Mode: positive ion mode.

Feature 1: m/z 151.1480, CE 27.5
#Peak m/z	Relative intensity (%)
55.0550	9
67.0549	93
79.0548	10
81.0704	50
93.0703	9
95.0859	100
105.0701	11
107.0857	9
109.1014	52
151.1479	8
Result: Ion formula C11H19+; adduct and structure open.
Assigned peaks: 55.0550 C4H7+ loss of C7H12 | 67.0549 C5H7+ loss of C6H12 | 79.0548 C6H7+ loss of C5H12 | 81.0704 C6H9+ loss of C5H10 | 93.0703 C7H9+ loss of C4H10 | 95.0859 C7H11+ loss of C4H8 | 107.0857 C8H11+ loss of C3H8 | 109.1014 C8H13+ loss of C3H6 | 151.1479 C11H19+ precursor

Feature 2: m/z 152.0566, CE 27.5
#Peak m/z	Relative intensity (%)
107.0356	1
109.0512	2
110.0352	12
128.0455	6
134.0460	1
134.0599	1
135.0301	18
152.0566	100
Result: C5H5N5O, seen as [M+H]+. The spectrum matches guanine, Nc1nc(=O)c2[nH]cnc2[nH]1 (MSI level 2). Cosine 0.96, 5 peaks.
Assigned peaks: 109.0512 C4H5N4+ loss of HNCO | 110.0352 C4H4N3O+ loss of CH2N2 | 134.0460 C5H4N5+ loss of H2O | 135.0301 C5H3N4O+ loss of NH3 | 152.0566 C5H6N5O+ precursor

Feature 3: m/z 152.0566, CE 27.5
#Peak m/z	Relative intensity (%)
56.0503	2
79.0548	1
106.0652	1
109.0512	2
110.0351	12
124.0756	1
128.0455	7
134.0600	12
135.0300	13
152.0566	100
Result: Ion formula C5H6N5O+; adduct and structure open.
Assigned peaks: 56.0503 C3H6N+ loss of C2N4O | 109.0512 C4H5N4+ loss of HNCO | 110.0351 C4H4N3O+ loss of CH2N2 | 135.0300 C5H3N4O+ loss of NH3 | 152.0566 C5H6N5O+ precursor

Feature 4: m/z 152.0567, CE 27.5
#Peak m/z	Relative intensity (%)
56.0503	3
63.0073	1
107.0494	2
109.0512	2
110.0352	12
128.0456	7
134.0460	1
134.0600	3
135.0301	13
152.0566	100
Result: Ion formula C5H6N5O+; adduct and structure open.
Assigned peaks: 56.0503 C3H6N+ loss of C2N4O | 109.0512 C4H5N4+ loss of HNCO | 110.0352 C4H4N3O+ loss of CH2N2 | 134.0460 C5H4N5+ loss of H2O | 135.0301 C5H3N4O+ loss of NH3 | 152.0566 C5H6N5O+ precursor

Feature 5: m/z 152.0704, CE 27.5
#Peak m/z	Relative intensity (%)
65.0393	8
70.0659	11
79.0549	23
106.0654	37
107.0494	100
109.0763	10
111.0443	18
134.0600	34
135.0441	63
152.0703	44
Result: Tentative: Norepinephrine (C8H11NO3, [M+H-H2O]+), c1c(C(O)CN)ccc(O)c1O, or a close isomer. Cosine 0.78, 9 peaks.
Assigned peaks: 79.0549 C6H7+ loss of C2H3NO2 | 106.0654 C7H8N+ loss of CH2O2 | 107.0494 C7H7O+ loss of CH3NO | 134.0600 C8H8NO+ loss of H2O | 135.0441 C8H7O2+ loss of NH3 | 152.0703 C8H10NO2+ precursor

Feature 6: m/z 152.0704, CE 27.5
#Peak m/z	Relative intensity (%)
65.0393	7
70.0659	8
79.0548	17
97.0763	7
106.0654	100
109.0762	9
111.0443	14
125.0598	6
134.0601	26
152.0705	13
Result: C8H10NO2+; most likely C8H9NO2 as [M+H]+. No structure assigned.
Assigned peaks: 65.0393 C5H5+ loss of C3H5NO2 | 70.0659 C4H8N+ loss of C4H2O2 | 79.0548 C6H7+ loss of C2H3NO2 | 106.0654 C7H8N+ loss of CH2O2 | 111.0443 C6H7O2+ loss of C2H3N | 125.0598 C7H9O2+ loss of HCN | 134.0601 C8H8NO+ loss of H2O | 152.0705 C8H10NO2+ precursor

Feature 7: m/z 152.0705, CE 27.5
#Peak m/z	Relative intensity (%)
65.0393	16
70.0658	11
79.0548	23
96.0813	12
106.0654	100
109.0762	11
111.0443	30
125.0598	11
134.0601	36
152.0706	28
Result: Ion formula C8H10NO2+; adduct and structure open.
Assigned peaks: 65.0393 C5H5+ loss of C3H5NO2 | 70.0658 C4H8N+ loss of C4H2O2 | 79.0548 C6H7+ loss of C2H3NO2 | 96.0813 C6H10N+ loss of C2O2 | 106.0654 C7H8N+ loss of CH2O2 | 111.0443 C6H7O2+ loss of C2H3N | 125.0598 C7H9O2+ loss of HCN | 134.0601 C8H8NO+ loss of H2O | 152.0706 C8H10NO2+ precursor

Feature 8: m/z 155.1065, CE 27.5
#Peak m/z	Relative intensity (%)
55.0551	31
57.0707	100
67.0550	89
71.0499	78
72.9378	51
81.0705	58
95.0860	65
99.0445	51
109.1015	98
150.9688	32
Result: C9H15O2+; most likely C9H14O2 as [M+H]+. No structure assigned.
Assigned peaks: 55.0551 C4H7+ loss of C5H8O2 | 57.0707 C4H9+ loss of C5H6O2 | 67.0550 C5H7+ loss of C4H8O2 | 71.0499 C4H7O+ loss of C5H8O | 81.0705 C6H9+ loss of C3H6O2 | 95.0860 C7H11+ loss of C2H4O2 | 99.0445 C5H7O2+ loss of C4H8 | 109.1015 C8H13+ loss of CH2O2

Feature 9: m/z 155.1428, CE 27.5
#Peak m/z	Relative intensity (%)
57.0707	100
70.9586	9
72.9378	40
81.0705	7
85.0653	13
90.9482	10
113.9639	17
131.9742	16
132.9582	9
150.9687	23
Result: C10H19O+; most likely C10H18O as [M+H]+. No structure assigned.
Assigned peaks: 57.0707 C4H9+ loss of C6H10O | 81.0705 C6H9+ loss of C4H10O | 85.0653 C5H9O+ loss of C5H10

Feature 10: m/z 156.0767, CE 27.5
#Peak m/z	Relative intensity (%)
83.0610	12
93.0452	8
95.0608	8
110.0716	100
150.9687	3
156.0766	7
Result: C6H9N3O2, seen as [M+H]+. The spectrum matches histidine, O=C(O)C(N)Cc1cnc[nH]1 (MSI level 2).
Assigned peaks: 83.0610 C4H7N2+ (*Cc1cnc[nH]1) | 93.0452 C5H5N2+ loss of CH5NO2 | 95.0608 C5H7N2+ loss of CH3NO2 | 110.0716 C5H8N3+ histidine immonium | 156.0766 C6H10N3O2+ precursor

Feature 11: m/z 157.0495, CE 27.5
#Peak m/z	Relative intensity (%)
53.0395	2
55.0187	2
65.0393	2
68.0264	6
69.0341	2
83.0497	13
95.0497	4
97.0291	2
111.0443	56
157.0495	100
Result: C7H9O4+; most likely C7H8O4 as [M+H]+. No structure assigned.
Ranked candidates for C7H8O4 [M+H]+: Opuntiol, COc1cc(CO)oc(=O)c1: 21% | COc1cc(=O)occ1CO (in silico): 5% | other: 74%
Assigned peaks: 83.0497 C5H7O+ loss of C2H2O3 | 95.0497 C6H7O+ loss of CH2O3 | 111.0443 C6H7O2+ loss of CH2O2 | 157.0495 C7H9O4+ precursor

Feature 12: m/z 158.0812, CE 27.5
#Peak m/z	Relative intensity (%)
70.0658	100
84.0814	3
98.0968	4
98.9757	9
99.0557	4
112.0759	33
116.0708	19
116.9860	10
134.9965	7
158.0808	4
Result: C7H12NO3+; most likely C7H11NO3 as [M+H]+. No structure assigned.
Ranked candidates for C7H11NO3 [M+H]+: N-acetylproline, CC(=O)N1CCCC1C(=O)O: 48% | 2-acetamidopent-2-enoic acid, CCC=C(NC(C)=O)C(=O)O: 3% | other: 49%
Assigned peaks: 70.0658 C4H8N+ loss of C3H4O3 | 112.0759 C6H10NO+ loss of CH2O2 | 116.0708 C5H10NO2+ loss of C2H2O | 158.0808 C7H12NO3+ precursor

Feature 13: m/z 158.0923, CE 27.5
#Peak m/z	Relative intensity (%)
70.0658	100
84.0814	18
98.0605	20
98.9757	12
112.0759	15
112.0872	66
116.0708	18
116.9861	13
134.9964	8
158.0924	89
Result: C6H12N3O2+; most likely C6H11N3O2 as [M+H]+. No structure assigned.
Ranked candidates for C6H11N3O2 [M+H]+: 2-amino-5-(cyanoamino)pentanoic acid, N#CNCCCC(N)C(=O)O: 30% | NC1=NCCCC(C(=O)O)N1: 23% | 2-amino-2-(propyliminomethylimino)acetic acid, CCCN=CN=C(N)C(=O)O: 4% | other: 43%
Assigned peaks: 70.0658 C4H8N+ loss of C2H4N2O2 | 84.0814 C5H10N+ loss of CH2N2O2 | 98.0605 C5H8NO+ loss of CH4N2O | 112.0872 C5H10N3+ loss of CH2O2 | 116.0708 C5H10NO2+ loss of CH2N2 | 158.0924 C6H12N3O2+ precursor

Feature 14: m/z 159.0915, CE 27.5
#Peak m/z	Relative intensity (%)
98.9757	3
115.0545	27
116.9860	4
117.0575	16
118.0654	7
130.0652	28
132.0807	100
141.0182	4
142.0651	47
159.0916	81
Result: Ion formula C10H11N2+; adduct and structure open.
Assigned peaks: 115.0545 C9H7+ loss of CH4N2 | 117.0575 C8H7N+• | 118.0654 C8H8N+ loss of C2H3N | 130.0652 C9H8N+ loss of CH3N | 132.0807 C9H10N+ loss of HCN | 142.0651 C10H8N+ loss of NH3 | 159.0916 C10H11N2+ precursor

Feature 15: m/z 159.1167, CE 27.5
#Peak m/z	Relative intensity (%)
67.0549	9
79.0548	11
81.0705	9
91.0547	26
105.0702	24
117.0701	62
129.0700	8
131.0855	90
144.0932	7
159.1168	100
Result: Ion formula C12H15+; adduct and structure open.
Assigned peaks: 67.0549 C5H7+ loss of C7H8 | 79.0548 C6H7+ loss of C6H8 | 81.0705 C6H9+ loss of C6H6 | 91.0547 C7H7+ loss of C5H8 | 105.0702 C8H9+ loss of C4H6 | 117.0701 C9H9+ loss of C3H6 | 129.0700 C10H9+ loss of C2H6 | 131.0855 C10H11+ loss of C2H4 | 159.1168 C12H15+ precursor

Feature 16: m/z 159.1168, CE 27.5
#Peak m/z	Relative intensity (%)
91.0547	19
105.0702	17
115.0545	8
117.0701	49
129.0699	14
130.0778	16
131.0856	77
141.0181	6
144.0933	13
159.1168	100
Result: Ion formula C12H15+; adduct and structure open.
Assigned peaks: 91.0547 C7H7+ loss of C5H8 | 105.0702 C8H9+ loss of C4H6 | 115.0545 C9H7+ loss of C3H8 | 117.0701 C9H9+ loss of C3H6 | 129.0699 C10H9+ loss of C2H6 | 130.0778 C10H10+• | 131.0856 C10H11+ loss of C2H4 | 144.0933 C11H12+• | 159.1168 C12H15+ precursor

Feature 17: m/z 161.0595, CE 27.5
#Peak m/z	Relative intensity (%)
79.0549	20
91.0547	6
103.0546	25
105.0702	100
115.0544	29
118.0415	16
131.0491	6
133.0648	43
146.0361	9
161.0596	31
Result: Ion formula C10H9O2+; adduct and structure open.
Assigned peaks: 79.0549 C6H7+ loss of C4H2O2 | 91.0547 C7H7+ loss of C3H2O2 | 103.0546 C8H7+ loss of C2H2O2 | 105.0702 C8H9+ loss of C2O2 | 115.0544 C9H7+ loss of CH2O2 | 118.0415 C8H6O+• | 131.0491 C9H7O+ loss of CH2O | 133.0648 C9H9O+ loss of CO | 161.0596 C10H9O2+ precursor

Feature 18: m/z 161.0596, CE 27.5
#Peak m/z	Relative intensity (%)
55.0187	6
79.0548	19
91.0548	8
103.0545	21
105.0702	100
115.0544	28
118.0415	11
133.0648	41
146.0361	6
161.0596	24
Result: Ion formula C10H9O2+; adduct and structure open.
Ranked candidates for C10H8O2 [M+H]+: Viburtinal, Cc1cocc2c(C=O)ccc1-2: 9% | 3-methyl-1-benzofuran-7-carbaldehyde, Cc1coc2c(C=O)cccc12: 4% | other: 87%
Assigned peaks: 55.0187 C3H3O+ loss of C7H6O | 79.0548 C6H7+ loss of C4H2O2 | 91.0548 C7H7+ loss of C3H2O2 | 103.0545 C8H7+ loss of C2H2O2 | 105.0702 C8H9+ loss of C2O2 | 115.0544 C9H7+ loss of CH2O2 | 118.0415 C8H6O+• | 133.0648 C9H9O+ loss of CO | 161.0596 C10H9O2+ precursor

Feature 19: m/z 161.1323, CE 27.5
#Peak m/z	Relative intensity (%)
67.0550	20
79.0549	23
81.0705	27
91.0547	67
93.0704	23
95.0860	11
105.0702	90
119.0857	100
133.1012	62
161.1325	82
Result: Ion formula C12H17+; adduct and structure open.
Assigned peaks: 67.0550 C5H7+ loss of C7H10 | 79.0549 C6H7+ loss of C6H10 | 81.0705 C6H9+ loss of C6H8 | 91.0547 C7H7+ loss of C5H10 | 93.0704 C7H9+ loss of C5H8 | 95.0860 C7H11+ loss of C5H6 | 105.0702 C8H9+ loss of C4H8 | 119.0857 C9H11+ loss of C3H6 | 133.1012 C10H13+ loss of C2H4 | 161.1325 C12H17+ precursor

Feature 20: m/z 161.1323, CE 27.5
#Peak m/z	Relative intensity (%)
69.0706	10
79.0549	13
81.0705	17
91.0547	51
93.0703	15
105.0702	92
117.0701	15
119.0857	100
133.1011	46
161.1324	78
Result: Ion formula C12H17+; adduct and structure open.
Assigned peaks: 69.0706 C5H9+ loss of C7H8 | 79.0549 C6H7+ loss of C6H10 | 81.0705 C6H9+ loss of C6H8 | 91.0547 C7H7+ loss of C5H10 | 93.0703 C7H9+ loss of C5H8 | 105.0702 C8H9+ loss of C4H8 | 117.0701 C9H9+ loss of C3H8 | 119.0857 C9H11+ loss of C3H6 | 133.1011 C10H13+ loss of C2H4 | 161.1324 C12H17+ precursor

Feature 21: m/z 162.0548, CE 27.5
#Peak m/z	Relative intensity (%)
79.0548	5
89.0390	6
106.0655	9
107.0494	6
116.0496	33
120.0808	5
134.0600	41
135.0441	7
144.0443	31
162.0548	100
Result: C9H8NO2+; most likely C9H7NO2 as [M+H]+. No structure assigned. Likely class: Quinolines and derivatives.
Ranked candidates for C9H7NO2 [M+H]+: Quinoline-4,8-diol, Oc1ccnc2c(O)cccc12: 6% | quinoline-2,6-diol, Oc1ccc2nc(O)ccc2c1: 5% | 1,5-isoquinolinediol, O=c1[nH]ccc2c(O)cccc12: 4% | 4,6-Dihydroxyquinoline, O=c1cc[nH]c2ccc(O)cc12: 4% | other: 81%
Assigned peaks: 79.0548 C6H7+ loss of C3HNO2 | 89.0390 C7H5+ loss of C2H3NO2 | 106.0655 C7H8N+ loss of C2O2 | 107.0494 C7H7O+ loss of C2HNO | 116.0496 C8H6N+ loss of CH2O2 | 134.0600 C8H8NO+ loss of CO | 135.0441 C8H7O2+ loss of HCN | 144.0443 C9H6NO+ loss of H2O | 162.0548 C9H8NO2+ precursor

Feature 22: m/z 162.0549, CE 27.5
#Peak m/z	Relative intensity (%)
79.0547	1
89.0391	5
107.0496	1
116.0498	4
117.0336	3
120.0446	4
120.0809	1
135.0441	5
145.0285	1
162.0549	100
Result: C9H8NO2+; most likely C9H7NO2 as [M+H]+. No structure assigned.
Assigned peaks: 79.0547 C6H7+ loss of C3HNO2 | 89.0391 C7H5+ loss of C2H3NO2 | 107.0496 C7H7O+ loss of C2HNO | 116.0498 C8H6N+ loss of CH2O2 | 117.0336 C8H5O+ loss of CH3NO | 120.0446 C7H6NO+ loss of C2H2O | 135.0441 C8H7O2+ loss of HCN | 145.0285 C9H5O2+ loss of NH3 | 162.0549 C9H8NO2+ precursor

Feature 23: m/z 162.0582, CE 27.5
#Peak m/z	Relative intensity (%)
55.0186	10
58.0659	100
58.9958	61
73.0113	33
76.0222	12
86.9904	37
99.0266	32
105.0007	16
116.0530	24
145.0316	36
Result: C6H12NO2S+; most likely C6H11NO2S as [M+H]+. No structure assigned. Likely class: Carboxylic acids and derivatives.
Ranked candidates for C6H11NO2S [M+H]+: CC1(C)NC(C(=O)O)CS1: 29% | 2-ethyl-1,3-thiazolidine-4-carboxylic acid, CCC1NC(C(=O)O)CS1: 24% | 6-methylthiomorpholine-3-carboxylic acid, CC1CNC(C(=O)O)CS1: 4% | other: 43%
Assigned peaks: 55.0186 C3H3O+ loss of C3H9NOS | 58.0659 C3H8N+ loss of C3H4O2S | 58.9958 C2H3S+ loss of C4H9NO2 | 73.0113 C3H5S+ loss of C3H7NO2 | 76.0222 C2H6NS+ loss of C4H6O2 | 86.9904 C3H3OS+ loss of C3H9NO | 99.0266 C5H7S+ loss of CH5NO2 | 105.0007 C3H5O2S+ loss of C3H7N | 116.0530 C5H10NS+ loss of CH2O2 | 145.0316 C6H9O2S+ loss of NH3

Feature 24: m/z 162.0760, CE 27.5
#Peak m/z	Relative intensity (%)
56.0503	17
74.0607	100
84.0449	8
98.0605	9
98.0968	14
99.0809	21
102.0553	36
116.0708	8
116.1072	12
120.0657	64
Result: C6H12NO4+; most likely C6H11NO4 as [M+H]+. No structure assigned.
Assigned peaks: 56.0503 C3H6N+ loss of C3H6O4 | 74.0607 C3H8NO+ loss of C3H4O3 | 84.0449 C4H6NO+ loss of C2H6O3 | 98.0605 C5H8NO+ loss of CH2O2 + H2O | 102.0553 C4H8NO2+ loss of C2H4O2 | 116.0708 C5H10NO2+ loss of CH2O2 | 120.0657 C4H10NO3+ loss of C2H2O

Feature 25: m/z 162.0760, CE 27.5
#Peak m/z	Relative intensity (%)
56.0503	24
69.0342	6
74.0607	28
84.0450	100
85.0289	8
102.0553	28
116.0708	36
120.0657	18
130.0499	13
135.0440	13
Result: C6H12NO4+; most likely C6H11NO4 as [M+H]+. No structure assigned. Likely class: Carboxylic acids and derivatives.
Ranked candidates for C6H11NO4 [M+H]+: Glutamic acid gamma methyl ester, COC(=O)CCC(N)C(=O)O: 7% | N-acetyl-threonine, CC(=O)NC(C(=O)O)C(C)O: 5% | O-acetyl-threonine, CC(=O)OC(C)C(N)C(=O)O: 5% | other: 83%
Assigned peaks: 56.0503 C3H6N+ loss of C3H6O4 | 69.0342 C4H5O+ loss of C2H7NO3 | 74.0607 C3H8NO+ loss of C3H4O3 | 84.0450 C4H6NO+ loss of C2H6O3 | 85.0289 C4H5O2+ loss of C2H7NO2 | 102.0553 C4H8NO2+ loss of C2H4O2 | 116.0708 C5H10NO2+ loss of CH2O2 | 120.0657 C4H10NO3+ loss of C2H2O | 130.0499 C5H8NO3+ loss of CH4O

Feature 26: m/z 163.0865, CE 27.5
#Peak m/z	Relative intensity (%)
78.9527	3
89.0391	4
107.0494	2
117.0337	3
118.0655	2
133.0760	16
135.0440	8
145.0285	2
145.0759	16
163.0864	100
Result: C9H11N2O+; most likely C9H10N2O as [M+H]+. No structure assigned.
Assigned peaks: 89.0391 C7H5+ loss of C2H6N2O | 107.0494 C7H7O+ loss of C2H4N2 | 117.0337 C8H5O+ loss of CH6N2 | 118.0655 C8H8N+ loss of CH3NO | 133.0760 C8H9N2+ loss of CH2O | 145.0759 C9H9N2+ loss of H2O | 163.0864 C9H11N2O+ precursor

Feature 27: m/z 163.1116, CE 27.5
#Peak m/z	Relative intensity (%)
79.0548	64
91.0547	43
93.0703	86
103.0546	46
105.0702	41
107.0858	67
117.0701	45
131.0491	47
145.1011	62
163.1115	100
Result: Ion formula C11H15O+; adduct and structure open.
Assigned peaks: 79.0548 C6H7+ loss of C5H8O | 91.0547 C7H7+ loss of C4H8O | 93.0703 C7H9+ loss of C4H6O | 103.0546 C8H7+ loss of C3H8O | 105.0702 C8H9+ loss of C3H6O | 107.0858 C8H11+ loss of C3H4O | 117.0701 C9H9+ loss of C2H6O | 145.1011 C11H13+ loss of H2O | 163.1115 C11H15O+ precursor

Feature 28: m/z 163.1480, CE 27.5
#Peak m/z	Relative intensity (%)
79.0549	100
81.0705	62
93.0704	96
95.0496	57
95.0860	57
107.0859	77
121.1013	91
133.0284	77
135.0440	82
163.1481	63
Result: Ion formula C12H19+; adduct and structure open.
Assigned peaks: 79.0549 C6H7+ loss of C6H12 | 81.0705 C6H9+ loss of C6H10 | 93.0704 C7H9+ loss of C5H10 | 95.0860 C7H11+ loss of C5H8 | 107.0859 C8H11+ loss of C4H8 | 121.1013 C9H13+ loss of C3H6 | 163.1481 C12H19+ precursor

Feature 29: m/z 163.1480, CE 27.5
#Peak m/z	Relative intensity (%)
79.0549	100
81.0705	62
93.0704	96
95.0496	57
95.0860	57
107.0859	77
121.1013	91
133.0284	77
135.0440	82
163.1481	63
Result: Ion formula C12H19+; adduct and structure open.
Assigned peaks: 79.0549 C6H7+ loss of C6H12 | 81.0705 C6H9+ loss of C6H10 | 93.0704 C7H9+ loss of C5H10 | 95.0860 C7H11+ loss of C5H8 | 107.0859 C8H11+ loss of C4H8 | 121.1013 C9H13+ loss of C3H6 | 163.1481 C12H19+ precursor

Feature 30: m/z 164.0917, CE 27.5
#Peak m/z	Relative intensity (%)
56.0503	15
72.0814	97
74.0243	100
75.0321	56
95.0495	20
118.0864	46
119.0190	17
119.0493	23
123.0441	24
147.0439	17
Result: C6H14NO4+; most likely C6H13NO4 as [M+H]+. No structure assigned.
Assigned peaks: 56.0503 C3H6N+ loss of C3H8O4 | 72.0814 C4H10N+ loss of C2H4O4 | 74.0243 C2H4NO2+ loss of C4H10O2 | 118.0864 C5H12NO2+ loss of CH2O2

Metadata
Source given for the study: Passiflora edulis
MS platform: Q Exactive
Data set: Reference metabolome of Passiflora edulis, several tissues, redundant spectra removed
